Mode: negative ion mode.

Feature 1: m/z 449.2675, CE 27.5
- m/z 281.2485 intensité 100 "C18H33O2-"
- m/z 449.2671 intensité 11 "C22H42O7P- (precursor)"
- m/z 282.2520 intensité 11
- m/z 78.9578 intensité 10
- m/z 110.9842 intensité 7
- m/z 167.0107 intensité 6 "C4H8O5P-"
- m/z 185.0217 intensité 4
Likely formula C22H43O7P ([M-H]-, ion C22H42O7P-). Class: Glycerophospholipids.
Possible structures for C22H43O7P [M-H]- (probability): CCCCCCCCC=CCCCCCCCC(=O)OCC(O)COP(=O)(O)OC 47% | CCCCCCCCC=CCCCCCCCC(=O)OC(CO)COP(=O)(O)OC 17% | (2-methoxy-3-phosphonooxypropyl) (Z)-octadec-9-enoate, CCCCCCCCC=CCCCCCCCC(=O)OCC(COP(=O)(O)O)OC 4% | other 32%

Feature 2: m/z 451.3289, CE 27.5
- m/z 451.3290 intensité 100 "C24H43N4O4- (precursor)"
- m/z 83.0490 intensité 23
- m/z 225.1604 intensité 11 "C12H21N2O2-"
- m/z 81.0333 intensité 9 "C3H3N3-•"
- m/z 433.3180 intensité 5 "C24H41N4O3- (loss of H2O)"
- m/z 224.1765 intensité 4 "C12H22N3O-"
- m/z 333.2300 intensité 4 "C18H29N4O2-"
- m/z 207.1498 intensité 3 "C12H19N2O-"
- m/z 125.0711 intensité 3
- m/z 59.0125 intensité 2
- m/z 242.1873 intensité 2 "C12H24N3O2-"
- m/z 143.0816 intensité 2
- m/z 324.2659 intensité 1 "C18H34N3O2-"
- m/z 145.0286 intensité 1
Ion formula C24H43N4O4-; adduct and structure open. Class: Lactams.

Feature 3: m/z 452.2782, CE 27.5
- m/z 255.2329 intensité 100 "C16H31O2-"
- m/z 452.2784 intensité 23 "C21H43NO7P- (precursor)"
- m/z 78.9578 intensité 22
- m/z 196.0374 intensité 10 "C5H11NO5P-"
- m/z 256.2365 intensité 10
- m/z 140.0110 intensité 5 "C2H7NO4P-"
- m/z 214.0479 intensité 2
lysophosphatidylethanolamine; LPE 16:0; C21H44NO7P; [M-H]-. The spectrum gives chain length, not branching or attachment site.

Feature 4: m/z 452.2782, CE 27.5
- m/z 255.2328 intensité 100 "C16H31O2-"
- m/z 78.9578 intensité 17
- m/z 452.2788 intensité 11 "C21H43NO7P- (precursor)"
- m/z 256.2365 intensité 10
- m/z 393.1956 intensité 8
- m/z 152.9950 intensité 2
- m/z 171.0055 intensité 2
Lipid: LPE 16:0 (C21H44NO7P, [M-H]-). The spectrum gives chain length, not branching or attachment site.

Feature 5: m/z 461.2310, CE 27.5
- m/z 293.2122 intensité 100 "C18H29O3-"
- m/z 275.2015 intensité 31 "C18H27O2-"
- m/z 461.2327 intensité 23 "C22H38O8P- (precursor)"
- m/z 78.9578 intensité 18
- m/z 235.1699 intensité 15 "C15H23O2-"
- m/z 110.9841 intensité 13
- m/z 59.0125 intensité 9
- m/z 294.2150 intensité 9
- m/z 195.1380 intensité 9
- m/z 167.0104 intensité 8
- m/z 185.0211 intensité 8
- m/z 207.1021 intensité 6 "C12H15O3-"
- m/z 223.1328 intensité 5
- m/z 276.2048 intensité 4
Likely formula C22H39O8P ([M-H]-, ion C22H38O8P-). Class: Glycerophospholipids.
Possible structures for C22H39O8P [M-H]- (probability): CCC=CCC1OC1CC=CCCCCCCCC(=O)OCC(O)COP(=O)(O)OC (in silico) 6% | CCC=CCC(O)C=CC=CCCCCCCCC(=O)OCC(O)COP(=O)(O)OC (in silico) 4% | CCC=CCC(O)C=CC=CCCCCCCCC(=O)OC(CO)COP(=O)(O)OC (in silico) 3% | other 87%

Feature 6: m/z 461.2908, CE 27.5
- m/z 461.2905 intensité 100 "C27H41O6- (precursor)"
- m/z 387.2542 intensité 79 "C24H35O4- (loss of C3H6O2)"
- m/z 369.2434 intensité 26 "C24H33O3- (loss of C3H8O3)"
- m/z 279.2329 intensité 25 "C18H31O2-"
- m/z 59.0125 intensité 19
- m/z 359.2593 intensité 17 "C23H35O3-"
- m/z 388.2554 intensité 13
- m/z 343.2647 intensité 12 "C23H35O2-"
- m/z 341.2496 intensité 11 "C23H33O2-"
- m/z 325.2538 intensité 10 "C23H33O-"
- m/z 315.2692 intensité 7 "C22H35O-"
- m/z 83.0491 intensité 6
- m/z 109.0647 intensité 6
- m/z 78.9578 intensité 5
Ion formula C27H41O6-; adduct and structure open. Class: Steroids and steroid derivatives.

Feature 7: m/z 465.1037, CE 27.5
- m/z 125.0234 intensité 100
- m/z 303.0512 intensité 63 "C15H11O7-"
- m/z 285.0404 intensité 48 "C15H9O6-"
- m/z 153.0185 intensité 28 "C7H5O4-"
- m/z 151.0028 intensité 26
- m/z 275.0561 intensité 24 "C14H11O6-"
- m/z 178.9979 intensité 23
- m/z 59.0125 intensité 21
- m/z 177.0185 intensité 20 "C9H5O4-"
- m/z 181.0136 intensité 14 "C8H5O5-"
- m/z 149.0232 intensité 12
- m/z 71.0126 intensité 9
- m/z 341.0523 intensité 8 "C14H13O10-"
- m/z 107.0129 intensité 8
Taxifolin 7-glucoside, C21H22O12, [M-H]-, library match (level 2). SMILES O=C1c2c(O)cc(OC3OC(CO)C(O)C(O)C3O)cc2OC(c2ccc(O)c(O)c2)C1O No standard was run, so an isomer is possible. Class: Phenylpropanoids and polyketides > Flavonoids.

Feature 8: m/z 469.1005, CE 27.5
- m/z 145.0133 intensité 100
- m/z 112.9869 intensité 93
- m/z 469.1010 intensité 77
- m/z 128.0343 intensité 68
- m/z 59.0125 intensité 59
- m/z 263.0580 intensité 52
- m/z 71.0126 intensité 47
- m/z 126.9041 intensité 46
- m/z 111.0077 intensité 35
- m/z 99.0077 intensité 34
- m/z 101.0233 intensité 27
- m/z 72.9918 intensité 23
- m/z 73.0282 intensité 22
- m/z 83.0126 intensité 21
Ion C17H16F3N8O3S-; neutral C17H17F3N8O3S, RDBE 12; structure open.

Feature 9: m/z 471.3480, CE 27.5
- m/z 471.3480 intensité 100 "C30H47O4- (precursor)"
- m/z 407.3325 intensité 5 "C29H43O- (loss of CH2O2 + H2O)"
- m/z 60.9918 intensité 2
- m/z 353.2863 intensité 2 "C25H37O-"
- m/z 453.3393 intensité 2 "C30H45O3- (loss of H2O)"
- m/z 325.2534 intensité 1 "C23H33O-"
- m/z 59.0126 intensité 1
- m/z 351.2690 intensité 1 "C25H35O-"
- m/z 408.3369 intensité 1
- m/z 425.3430 intensité 1 "C29H45O2- (loss of CH2O2)"
- m/z 83.0490 intensité 1
- m/z 423.3267 intensité 1 "C29H43O2- (loss of CH4O2)"
- m/z 405.3167 intensité 1 "C29H41O- (loss of CH6O3)"
Ion formula C30H47O4-; adduct and structure open. Class: Prenol lipids.

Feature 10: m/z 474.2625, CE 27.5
- m/z 277.2172 intensité 100 "C18H29O2-"
- m/z 78.9578 intensité 27
- m/z 474.2622 intensité 20 "C23H41NO7P- (precursor)"
- m/z 196.0374 intensité 13 "C5H11NO5P-"
- m/z 278.2204 intensité 10
- m/z 140.0109 intensité 8 "C2H7NO4P-"
- m/z 214.0479 intensité 3
lysophosphatidylethanolamine; LPE 18:3; C23H42NO7P; [M-H]-. The chain is known only by its carbons and double bonds.

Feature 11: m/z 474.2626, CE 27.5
- m/z 277.2173 intensité 100 "C18H29O2-"
- m/z 278.2208 intensité 11
- m/z 78.9578 intensité 7
- m/z 474.2627 intensité 6 "C23H41NO7P- (precursor)"
- m/z 214.0482 intensité 3
- m/z 140.0110 intensité 2
[M-H]- of LPE 18:3, C23H42NO7P (rule-based lipid annotation).

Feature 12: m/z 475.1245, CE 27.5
- m/z 313.0717 intensité 100 "C17H13O6-"
- m/z 297.0405 intensité 81 "C16H9O6-"
- m/z 298.0478 intensité 52 "C16H10O6-•"
- m/z 269.0455 intensité 32 "C15H9O5-"
- m/z 254.0220 intensité 23
- m/z 59.0125 intensité 21
- m/z 475.1248 intensité 19 "C23H23O11- (precursor)"
- m/z 282.0174 intensité 15
- m/z 460.1013 intensité 13 "C22H20O11-•"
- m/z 136.9871 intensité 12
- m/z 283.0246 intensité 10
- m/z 314.0752 intensité 9
- m/z 299.0536 intensité 6
- m/z 116.9275 intensité 6
Likely formula C23H24O11 ([M-H]-, ion C23H23O11-). Class: Flavonoids.

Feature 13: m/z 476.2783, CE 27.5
- m/z 279.2329 intensité 100 "C18H31O2-"
- m/z 78.9578 intensité 22
- m/z 476.2782 intensité 14 "C23H43NO7P- (precursor)"
- m/z 280.2365 intensité 9
- m/z 152.9948 intensité 4
- m/z 171.0054 intensité 3
- m/z 214.0491 intensité 2
- m/z 140.0112 intensité 2
Lipid: LPE 18:2 (C23H44NO7P, [M-H]-).

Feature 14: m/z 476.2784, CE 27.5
- m/z 279.2329 intensité 100 "C18H31O2-"
- m/z 476.2782 intensité 25 "C23H43NO7P- (precursor)"
- m/z 78.9578 intensité 23
- m/z 196.0374 intensité 12 "C5H11NO5P-"
- m/z 280.2364 intensité 10
- m/z 140.0109 intensité 5 "C2H7NO4P-"
- m/z 214.0481 intensité 3
- m/z 152.9948 intensité 3
lysophosphatidylethanolamine; LPE 18:2; C23H44NO7P; [M-H]-. Double-bond position and branching are not determined.

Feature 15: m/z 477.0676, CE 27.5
- m/z 151.0029 intensité 100
- m/z 477.0676 intensité 98 "C21H17O13- (precursor)"
- m/z 341.0511 intensité 38 "C14H13O10-"
- m/z 175.0030 intensité 33
- m/z 315.0147 intensité 25
- m/z 107.0129 intensité 23
- m/z 214.0265 intensité 21
- m/z 178.9978 intensité 20
- m/z 135.0077 intensité 20
- m/z 271.0251 intensité 19
- m/z 65.0019 intensité 17
- m/z 163.0026 intensité 15
- m/z 215.0339 intensité 14
- m/z 243.0294 intensité 13 "C13H7O5-"
Likely formula C21H18O13 ([M-H]-, ion C21H17O13-).

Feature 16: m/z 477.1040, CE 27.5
- m/z 477.1039 intensité 100 "C22H21O12- (precursor)"
- m/z 314.0432 intensité 57 "C16H10O7-•"
- m/z 271.0247 intensité 55
- m/z 243.0296 intensité 53 "C13H7O5-"
- m/z 285.0405 intensité 29 "C15H9O6-"
- m/z 315.0500 intensité 19
- m/z 270.0170 intensité 15
- m/z 257.0455 intensité 14 "C14H9O5-"
- m/z 242.0218 intensité 13
- m/z 59.0125 intensité 12
- m/z 299.0197 intensité 12
- m/z 286.0471 intensité 11
- m/z 300.0274 intensité 10 "C15H8O7-•"
- m/z 199.0394 intensité 6 "C12H7O3-"
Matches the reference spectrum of Isorhamnetin-3-O-glucoside. Formula C22H22O12, ion [M-H]-, structure c1cc(-c2oc3cc(O)cc(O)c3c(=O)c2OC2OC(CO)C(O)C(O)C2O)cc(OC)c1O. Stereochemistry is not determined. Belongs to Phenylpropanoids and polyketides > Flavonoids.

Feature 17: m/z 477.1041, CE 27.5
- m/z 315.0511 intensité 100 "C16H11O7-"
- m/z 300.0276 intensité 81 "C15H8O7-•"
- m/z 125.0234 intensité 45
- m/z 59.0125 intensité 37
- m/z 272.0324 intensité 12 "C14H8O6-•"
- m/z 316.0543 intensité 12
- m/z 273.0666 intensité 11
- m/z 151.0027 intensité 10
- m/z 71.0126 intensité 10
- m/z 271.0608 intensité 10 "C15H11O5-"
- m/z 119.0491 intensité 9
- m/z 272.0645 intensité 8
- m/z 477.0992 intensité 8 "C22H21O12- (precursor)"
- m/z 301.0312 intensité 7
Likely formula C22H22O12 ([M-H]-, ion C22H21O12-).

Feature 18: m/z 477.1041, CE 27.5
- m/z 315.0511 intensité 100 "C16H11O7-"
- m/z 300.0276 intensité 81 "C15H8O7-•"
- m/z 125.0234 intensité 45
- m/z 59.0125 intensité 37
- m/z 272.0324 intensité 12 "C14H8O6-•"
- m/z 316.0543 intensité 12
- m/z 273.0666 intensité 11
- m/z 151.0027 intensité 10
- m/z 71.0126 intensité 10
- m/z 271.0608 intensité 10 "C15H11O5-"
- m/z 119.0491 intensité 9
- m/z 272.0645 intensité 8
- m/z 477.0992 intensité 8 "C22H21O12- (precursor)"
- m/z 301.0312 intensité 7
Likely formula C22H22O12 ([M-H]-, ion C22H21O12-).

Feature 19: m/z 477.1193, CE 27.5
- m/z 267.0298 intensité 100
- m/z 239.0347 intensité 96
- m/z 268.0373 intensité 80 "C15H8O5-•"
- m/z 211.0396 intensité 17 "C13H7O3-"
- m/z 240.0408 intensité 17
- m/z 59.0125 intensité 13
- m/z 477.1208 intensité 11 "C26H21O9- (precursor)"
- m/z 132.0207 intensité 9
- m/z 195.0657 intensité 8 "C10H11O4-"
- m/z 269.0425 intensité 8
- m/z 71.0126 intensité 5
- m/z 195.0447 intensité 5 "C13H7O2-"
- m/z 459.1091 intensité 4 "C26H19O8- (loss of H2O)"
- m/z 135.0079 intensité 3
Likely formula C26H22O9 ([M-H]-, ion C26H21O9-).

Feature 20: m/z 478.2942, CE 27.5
- m/z 281.2486 intensité 100 "C18H33O2-"
- m/z 78.9578 intensité 42
- m/z 478.2939 intensité 34 "C23H45NO7P- (precursor)"
- m/z 196.0375 intensité 9 "C5H11NO5P-"
- m/z 282.2517 intensité 9
- m/z 152.9949 intensité 5
- m/z 171.0058 intensité 5 "C3H8O6P-"
- m/z 140.0108 intensité 4
- m/z 96.9684 intensité 2
- m/z 214.0480 intensité 2
Fragments are those of a lysophosphatidylethanolamine. Mass fits LPE 18:1, C23H46NO7P, as [M-H]-.

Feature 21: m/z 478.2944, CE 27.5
- m/z 281.2486 intensité 100 "C18H33O2-"
- m/z 78.9578 intensité 13
- m/z 478.2938 intensité 12 "C23H45NO7P- (precursor)"
- m/z 282.2521 intensité 10
- m/z 214.0479 intensité 3
- m/z 152.9949 intensité 2
- m/z 171.0056 intensité 2
[M-H]- of LPE 18:1, C23H46NO7P (rule-based lipid annotation).

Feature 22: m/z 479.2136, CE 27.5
- m/z 479.2125 intensité 100 "C21H35O12- (precursor)"
- m/z 225.1128 intensité 43 "C12H17O4-"
- m/z 59.0125 intensité 38
- m/z 287.1504 intensité 34 "C14H23O6-"
- m/z 243.1234 intensité 34 "C12H19O5-"
- m/z 207.1019 intensité 26 "C12H15O3-"
- m/z 99.0076 intensité 16
- m/z 181.1228 intensité 15 "C11H17O2-"
- m/z 71.0126 intensité 12
- m/z 199.1330 intensité 12
- m/z 151.0027 intensité 11
- m/z 364.1877 intensité 10
- m/z 227.1286 intensité 9 "C12H19O4-"
- m/z 317.0664 intensité 8
Likely formula C21H36O12 ([M-H]-, ion C21H35O12-).

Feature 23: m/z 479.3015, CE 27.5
- m/z 405.2645 intensité 100 "C24H37O5- (loss of C3H6O2)"
- m/z 479.3014 intensité 57 "C27H43O7- (precursor)"
- m/z 387.2542 intensité 37 "C24H35O4- (loss of C3H8O3)"
- m/z 406.2679 intensité 14
- m/z 369.2434 intensité 13 "C24H33O3-"
- m/z 211.1330 intensité 10
- m/z 343.2645 intensité 9 "C23H35O2-"
- m/z 59.0124 intensité 8
- m/z 361.2741 intensité 7 "C23H37O3-"
- m/z 359.2583 intensité 7 "C23H35O3-"
- m/z 325.2534 intensité 6 "C23H33O-"
- m/z 341.2472 intensité 5
- m/z 388.2571 intensité 5
- m/z 241.1816 intensité 4 "C14H25O3-"
Ion formula C27H43O7-; adduct and structure open. Class: Steroids and steroid derivatives.

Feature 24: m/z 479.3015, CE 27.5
- m/z 405.2647 intensité 100 "C24H37O5- (loss of C3H6O2)"
- m/z 479.3014 intensité 60 "C27H43O7- (precursor)"
- m/z 387.2540 intensité 42 "C24H35O4- (loss of C3H8O3)"
- m/z 406.2674 intensité 19
- m/z 211.1333 intensité 14 "C12H19O3-"
- m/z 369.2430 intensité 11 "C24H33O3-"
- m/z 359.2578 intensité 9
- m/z 343.2646 intensité 8 "C23H35O2-"
- m/z 325.2538 intensité 7 "C23H33O-"
- m/z 59.0125 intensité 7
- m/z 388.2575 intensité 5
- m/z 361.2753 intensité 5 "C23H37O3-"
- m/z 239.1648 intensité 4 "C14H23O3-"
- m/z 213.1485 intensité 4
Ion formula C27H43O7-; adduct and structure open. Class: Steroids and steroid derivatives.

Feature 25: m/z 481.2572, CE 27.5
- m/z 245.0428 intensité 100 "C6H14O8P-"
- m/z 152.9949 intensité 76
- m/z 253.2172 intensité 57 "C16H29O2-"
- m/z 78.9578 intensité 50
- m/z 481.2567 intensité 28 "C22H42O9P- (precursor)"
- m/z 171.0055 intensité 23
- m/z 254.2202 intensité 5
- m/z 96.9684 intensité 5
- m/z 227.0321 intensité 5 "C6H12O7P-"
- m/z 246.0462 intensité 3
lysophosphatidylglycerol; LPG 16:1; C22H43O9P; [M-H]-.

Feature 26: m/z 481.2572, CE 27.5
- m/z 152.9949 intensité 100 "C3H6O5P-"
- m/z 481.2573 intensité 72 "C22H42O9P- (precursor)"
- m/z 245.0430 intensité 72 "C6H14O8P-"
- m/z 78.9577 intensité 64
- m/z 253.2170 intensité 48 "C16H29O2-"
- m/z 171.0054 intensité 15
- m/z 227.0316 intensité 9
- m/z 96.9686 intensité 5
- m/z 254.2204 intensité 4
- m/z 150.9792 intensité 2
Fragments are those of a lysophosphatidylglycerol. Mass fits LPG 16:1, C22H43O9P, as [M-H]-. The chain is known only by its carbons and double bonds.

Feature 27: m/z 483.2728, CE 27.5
- m/z 255.2327 intensité 100 "C16H31O2-"
- m/z 483.2729 intensité 44 "C22H44O9P- (precursor)"
- m/z 152.9950 intensité 31 "C3H6O5P-"
- m/z 78.9578 intensité 20
- m/z 256.2361 intensité 9
- m/z 227.0320 intensité 5 "C6H12O7P-"
lysophosphatidylglycerol; LPG 16:0; C22H45O9P; [M-H]-.

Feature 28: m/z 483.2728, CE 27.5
- m/z 255.2327 intensité 100 "C16H31O2-"
- m/z 483.2728 intensité 21 "C22H44O9P- (precursor)"
- m/z 152.9949 intensité 16
- m/z 256.2360 intensité 11
- m/z 78.9578 intensité 8
- m/z 227.0318 intensité 3
Level 3: LPG 16:0 | C22H45O9P | [M-H]-. The spectrum gives chain length, not branching or attachment site.

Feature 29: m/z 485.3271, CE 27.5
- m/z 393.3164 intensité 100 "C28H41O- (loss of C2H4O4)"
- m/z 485.3276 intensité 89 "C30H45O5- (precursor)"
- m/z 394.3189 intensité 17
- m/z 437.3049 intensité 15 "C29H41O3- (loss of CH4O2)"
- m/z 467.3174 intensité 14 "C30H43O4- (loss of H2O)"
- m/z 59.0126 intensité 11
- m/z 391.3009 intensité 6 "C28H39O- (loss of C2H6O4)"
- m/z 83.0487 intensité 5
- m/z 425.3073 intensité 5 "C28H41O3- (loss of C2H4O2)"
- m/z 438.3073 intensité 3
Ion formula C30H45O5-; adduct and structure open.

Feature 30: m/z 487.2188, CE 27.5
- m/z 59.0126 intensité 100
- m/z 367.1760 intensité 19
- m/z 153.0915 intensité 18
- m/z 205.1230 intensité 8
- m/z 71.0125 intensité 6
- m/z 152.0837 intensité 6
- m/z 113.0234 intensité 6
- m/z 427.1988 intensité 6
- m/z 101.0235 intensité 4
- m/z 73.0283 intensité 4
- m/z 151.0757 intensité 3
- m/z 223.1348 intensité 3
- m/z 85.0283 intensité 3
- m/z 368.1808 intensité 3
No confident match or formula.

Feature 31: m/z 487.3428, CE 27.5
- m/z 487.3429 intensité 100 "C30H47O5- (precursor)"
- m/z 421.3112 intensité 52 "C29H41O2- (loss of CH6O3)"
- m/z 469.3322 intensité 28 "C30H45O4- (loss of H2O)"
- m/z 375.3055 intensité 22 "C28H39-"
- m/z 409.3115 intensité 11 "C28H41O2- (loss of C2H6O3)"
- m/z 453.3005 intensité 8 "C29H41O4- (loss of CH6O)"
- m/z 422.3147 intensité 7
- m/z 470.3341 intensité 5
- m/z 376.3081 intensité 3
- m/z 407.2961 intensité 3 "C28H39O2- (loss of C2H8O3)"
- m/z 59.0124 intensité 3
- m/z 359.2750 intensité 2 "C27H35-"
- m/z 191.1428 intensité 1
- m/z 410.3134 intensité 1
Ion formula C30H47O5-; adduct and structure open. Class: Prenol lipids.

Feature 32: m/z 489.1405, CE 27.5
- m/z 267.0663 intensité 100 "C16H11O4-"
- m/z 252.0426 intensité 52 "C15H8O4-•"
- m/z 109.0284 intensité 43
- m/z 59.0125 intensité 23
- m/z 285.0770 intensité 17 "C16H13O5-"
- m/z 268.0700 intensité 10
- m/z 251.0347 intensité 5
- m/z 253.0459 intensité 4
- m/z 223.0394 intensité 4
- m/z 489.1394 intensité 4 "C24H25O11- (precursor)"
- m/z 224.0477 intensité 4
- m/z 71.0126 intensité 2
- m/z 65.0382 intensité 2
Ion formula C24H25O11-; adduct and structure open.
Possible structures for C22H22O9 [M+CH3COO]- (probability): Ononin, COc1ccc(-c2coc3cc(OC4OC(CO)C(O)C(O)C4O)ccc3c2=O)cc1 22% | other 78%

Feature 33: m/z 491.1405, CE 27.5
- m/z 251.0559 intensité 100 "C12H11O6-"
- m/z 281.0666 intensité 62 "C13H13O7-"
- m/z 209.0450 intensité 46 "C10H9O5-"
- m/z 167.0342 intensité 29 "C8H7O4-"
- m/z 311.0774 intensité 18 "C14H15O8-"
- m/z 239.0556 intensité 14 "C11H11O6-"
- m/z 123.0441 intensité 13
- m/z 221.0450 intensité 11 "C11H9O5-"
- m/z 83.0125 intensité 9
- m/z 371.0984 intensité 9 "C16H19O10-"
- m/z 125.0235 intensité 8 "C6H5O3-"
- m/z 137.0598 intensité 8
- m/z 139.0391 intensité 8
- m/z 252.0596 intensité 7
Likely formula C20H28O14 ([M-H]-, ion C20H27O14-). Class: Organooxygen compounds.
Possible structures for C20H28O14 [M-H]- (probability): CC(=O)c1c(O)c(C2OC(CO)C(O)C(O)C2O)c(O)c(C2OC(CO)C(O)C(O)C2O)c1O 49% | other 51%

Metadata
Source given for the study: Sesbania cannabina
Instrument: Q Exactive
Study: Reference metabolome of Sesbania cannabina, several tissues, redundant spectra removed
